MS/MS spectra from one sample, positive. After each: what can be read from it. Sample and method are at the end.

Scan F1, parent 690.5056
237.220 12 C16H29O+
339.285 11
435.177 9
453.226 12
549.491 23
550.496 23 C31H69NO4P+
565.347 9
575.505 100
576.511 25
577.511 13
-> Composition C37H73NO8P+; not identified further. Likely class: Glycerophospholipids. Confidence 0.96. Retention time: 10.2 min.

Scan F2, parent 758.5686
184.073 100 C5H15NO4P+
195.003 19
311.121 18
359.038 26
523.464 18
725.540 20
726.538 39
754.519 16
756.478 21
756.692 16
-> [M+H]+ of PC 34:2, C42H80NO8P (rule-based lipid annotation). Retention time: 10.3 min.

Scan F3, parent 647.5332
168.004 15
237.217 28
333.288 24 C19H38N2NaO+
351.299 100
352.285 19 C21H38NO3+
369.311 66
535.475 18
549.501 77
550.491 17
647.532 75 C37H72N2NaO5+ (precursor)
-> Likely formula C37H72N2O5 ([M+Na]+, ion C37H72N2NaO5+). This ion alone may not settle the call. Confidence 0.92. Retention time: 10.4 min.

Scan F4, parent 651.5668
237.222 16 C16H29O+
333.291 35 C21H37N2O+
351.301 100 C21H39N2O2+
352.289 68
369.311 74 C21H41N2O3+
370.309 36
387.320 37 C21H43N2O4+
397.342 44 C23H45N2O3+
648.537 13
651.570 30 C39H75N2O5+ (precursor)
-> Likely formula C39H74N2O5 ([M+H]+, ion C39H75N2O5+). Likely class: Carboxylic acids and derivatives. Confidence 0.97. Retention time: 10.4 min.
Candidates for C39H74N2O5 [M+H]+, with the chance of each: CCCCCCCCC=CCCCCCCCC(=O)OC(CCCCCCCCCCCCC)CC(=O)NC(CCCN)C(=O)O (in silico): 0.08 | CCCCCCCCC=CCCCCCCCC(=O)OC(CCCCCCCC)CCCCCCC(=O)NC(CCCN)C(=O)O: 0.07 | other: 0.85

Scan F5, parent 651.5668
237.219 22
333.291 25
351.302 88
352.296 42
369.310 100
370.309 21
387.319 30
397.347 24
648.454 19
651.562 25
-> No confident match or formula. Retention time: 10.9 min.

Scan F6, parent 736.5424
198.977 27
453.214 16
579.362 21 C29H52N2NaO8+
581.364 19 C28H52N3NaO8+•
593.388 26 C31H56NNaO8+•
708.541 15
719.518 100 C39H72N2NaO8+
720.524 76 C39H73N2NaO8+•
721.515 23
734.641 20
-> C39H75N3NaO8+ fits the precursor and fragments; [M+Na]+ of C39H75N3O8. Structure not assigned. Retention time: 11.7 min.

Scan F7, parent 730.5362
184.074 12
195.003 28
265.250 13
449.203 9
536.478 9 C30H67NO4P+
563.502 9 C36H67O4+
586.489 12
589.517 100 C38H69O4+
590.519 54
591.522 17
-> Composition C40H77NO8P+; not identified further. Likely class: Glycerophospholipids. Confidence 0.99. Retention time: 12.1 min.

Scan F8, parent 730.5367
184.071 4
195.004 31 C5H8O6P+
294.280 10 C19H36NO+
535.464 7
564.506 10
589.519 100 C38H69O4+
590.523 33
591.518 13
728.499 6
-> Lipid: PE 35:2 (C40H76NO8P, [M+H]+). Only the total of carbons and double bonds is known. Retention time: 12.1 min.

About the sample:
MS platform: maXis
Sample: method: C18 reversed phase, ESI, maXis Q-TOF; run type: blank
Study: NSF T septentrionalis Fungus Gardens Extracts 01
